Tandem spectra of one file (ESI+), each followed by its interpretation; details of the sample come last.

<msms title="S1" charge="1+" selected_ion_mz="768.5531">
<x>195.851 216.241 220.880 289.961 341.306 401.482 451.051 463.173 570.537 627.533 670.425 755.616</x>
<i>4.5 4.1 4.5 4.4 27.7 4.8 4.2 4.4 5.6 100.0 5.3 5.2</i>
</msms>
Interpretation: Ion formula C43H79NO8P+; adduct and structure open. Class: Glycerophospholipids. Confidence 1.00. Retention time: 27.7 min.

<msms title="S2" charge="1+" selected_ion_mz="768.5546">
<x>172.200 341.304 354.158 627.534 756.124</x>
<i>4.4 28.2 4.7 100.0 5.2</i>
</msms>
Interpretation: Ion formula C43H79NO8P+; adduct and structure open. Class: Glycerophospholipids. Confidence 0.92. Retention time: 27.8 min.

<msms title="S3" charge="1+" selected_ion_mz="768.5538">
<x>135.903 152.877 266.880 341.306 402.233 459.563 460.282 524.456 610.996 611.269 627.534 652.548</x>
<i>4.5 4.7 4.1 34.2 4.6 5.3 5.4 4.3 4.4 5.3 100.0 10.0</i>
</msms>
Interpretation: Ion formula C43H79NO8P+; adduct and structure open. Class: Glycerophospholipids. Confidence 1.00. Retention time: 27.9 min.

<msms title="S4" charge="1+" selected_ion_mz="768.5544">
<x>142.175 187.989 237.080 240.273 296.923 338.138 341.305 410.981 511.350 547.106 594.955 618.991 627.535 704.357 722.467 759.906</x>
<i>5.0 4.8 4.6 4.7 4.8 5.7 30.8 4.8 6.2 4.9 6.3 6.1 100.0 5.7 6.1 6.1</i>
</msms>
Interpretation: Ion formula C43H79NO8P+; adduct and structure open. Class: Glycerophospholipids. Confidence 1.00. Retention time: 27.9 min.

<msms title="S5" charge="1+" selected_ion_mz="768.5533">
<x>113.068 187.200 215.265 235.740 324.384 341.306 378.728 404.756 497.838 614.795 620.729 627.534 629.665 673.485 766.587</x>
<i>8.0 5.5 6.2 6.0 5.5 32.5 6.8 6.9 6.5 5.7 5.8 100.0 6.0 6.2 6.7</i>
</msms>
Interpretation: Ion formula C43H79NO8P+; adduct and structure open. Class: Glycerophospholipids. Confidence 1.00. Retention time: 28.0 min.

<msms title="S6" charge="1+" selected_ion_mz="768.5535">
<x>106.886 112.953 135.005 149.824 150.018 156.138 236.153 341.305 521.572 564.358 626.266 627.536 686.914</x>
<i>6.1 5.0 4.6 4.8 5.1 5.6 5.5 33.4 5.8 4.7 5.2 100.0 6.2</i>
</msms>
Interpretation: Ion formula C43H79NO8P+; adduct and structure open. Class: Glycerophospholipids. Confidence 1.00. Retention time: 28.2 min.

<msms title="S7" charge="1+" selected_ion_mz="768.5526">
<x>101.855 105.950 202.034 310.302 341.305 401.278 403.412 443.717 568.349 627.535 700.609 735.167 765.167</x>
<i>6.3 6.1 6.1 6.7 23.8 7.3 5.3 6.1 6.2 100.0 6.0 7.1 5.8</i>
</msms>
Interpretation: Ion formula C43H79NO8P+; adduct and structure open. Class: Glycerophospholipids. Confidence 1.00. Retention time: 28.2 min.

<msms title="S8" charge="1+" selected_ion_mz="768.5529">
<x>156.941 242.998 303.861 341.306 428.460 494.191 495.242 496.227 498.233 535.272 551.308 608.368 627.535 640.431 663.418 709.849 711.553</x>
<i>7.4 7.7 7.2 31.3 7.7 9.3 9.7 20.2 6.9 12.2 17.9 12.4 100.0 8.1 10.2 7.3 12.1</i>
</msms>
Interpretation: Ion formula C43H79NO8P+; adduct and structure open. Class: Glycerophospholipids. Confidence 1.00. Retention time: 28.4 min.

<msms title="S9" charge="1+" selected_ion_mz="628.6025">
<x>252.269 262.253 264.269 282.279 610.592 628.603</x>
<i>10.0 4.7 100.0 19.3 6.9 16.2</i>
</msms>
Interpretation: Likely formula C42H79NO3 ([M+H-H2O]+, ion C42H78NO2+). Confidence 0.97. Retention time: 29.0 min.

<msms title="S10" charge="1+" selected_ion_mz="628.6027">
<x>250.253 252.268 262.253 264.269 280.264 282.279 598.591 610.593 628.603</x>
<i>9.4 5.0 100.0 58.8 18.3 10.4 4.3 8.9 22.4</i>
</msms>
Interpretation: Likely formula C42H79NO3 ([M+H-H2O]+, ion C42H78NO2+). Class: Sphingolipids. Confidence 0.99. Retention time: 29.1 min.

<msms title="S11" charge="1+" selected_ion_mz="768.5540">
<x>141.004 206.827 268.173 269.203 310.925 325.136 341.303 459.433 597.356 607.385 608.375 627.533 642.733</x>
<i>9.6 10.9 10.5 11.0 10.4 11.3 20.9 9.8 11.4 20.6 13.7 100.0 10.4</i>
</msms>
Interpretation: Ion formula C43H79NO8P+; adduct and structure open. Class: Glycerophospholipids. Confidence 1.00. Retention time: 35.0 min.

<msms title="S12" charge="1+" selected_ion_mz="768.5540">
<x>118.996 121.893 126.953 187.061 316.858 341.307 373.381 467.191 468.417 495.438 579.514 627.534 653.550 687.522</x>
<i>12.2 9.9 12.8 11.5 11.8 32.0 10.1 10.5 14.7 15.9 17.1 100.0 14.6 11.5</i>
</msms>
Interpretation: Likely formula C43H78NO8P ([M+H]+, ion C43H79NO8P+). Class: Glycerophospholipids. Confidence 1.00. Retention time: 35.1 min.

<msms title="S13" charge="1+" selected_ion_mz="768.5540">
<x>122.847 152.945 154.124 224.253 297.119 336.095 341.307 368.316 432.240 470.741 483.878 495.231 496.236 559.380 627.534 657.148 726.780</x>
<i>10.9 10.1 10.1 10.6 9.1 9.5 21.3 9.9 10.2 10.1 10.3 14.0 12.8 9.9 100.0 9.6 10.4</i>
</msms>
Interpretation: Likely formula C43H78NO8P ([M+H]+, ion C43H79NO8P+). Class: Glycerophospholipids. Confidence 1.00. Retention time: 35.6 min.

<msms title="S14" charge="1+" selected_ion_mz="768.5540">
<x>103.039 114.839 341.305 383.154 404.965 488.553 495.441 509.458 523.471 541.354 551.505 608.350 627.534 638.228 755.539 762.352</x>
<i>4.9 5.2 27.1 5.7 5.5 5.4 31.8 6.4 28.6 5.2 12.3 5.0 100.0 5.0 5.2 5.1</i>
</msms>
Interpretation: Ion formula C43H79NO8P+; adduct and structure open. Class: Glycerophospholipids. Confidence 0.98. Retention time: 36.6 min.

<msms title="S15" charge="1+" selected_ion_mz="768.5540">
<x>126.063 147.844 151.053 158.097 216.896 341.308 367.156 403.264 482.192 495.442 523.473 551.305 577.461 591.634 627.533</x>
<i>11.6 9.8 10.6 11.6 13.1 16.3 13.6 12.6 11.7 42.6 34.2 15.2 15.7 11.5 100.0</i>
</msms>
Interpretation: Likely formula C43H78NO8P ([M+H]+, ion C43H79NO8P+). Confidence 0.92. Retention time: 37.8 min.

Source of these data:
Source: Mus musculus
MS platform: LTQ Orbitrap Velos
Preparation in this study: Reverse-phase LC on LTQ Orbitrap Velos, HCD fragmentation, positive mode; mouse liver lipid extract and diacylglycerol standards.
Study design: Lipid Data Analyzer software is evaluated for annotating lipid species and regio-isomers from LC-MS/MS data using HCD fragmentation on an Orbitrap Velos. Data include mouse liver lipid extracts and regio-isomeric diacylglycerol standards.
Sample: material: liver; method: positive mode HCD, inclusion list short gradient
Title: MetaboLights MTBLS462 - GNPS Lipid Data Analyzer: Novel lipid species and identification of regio-isomeric lipid species (HCD characterization and regioisomer detection)
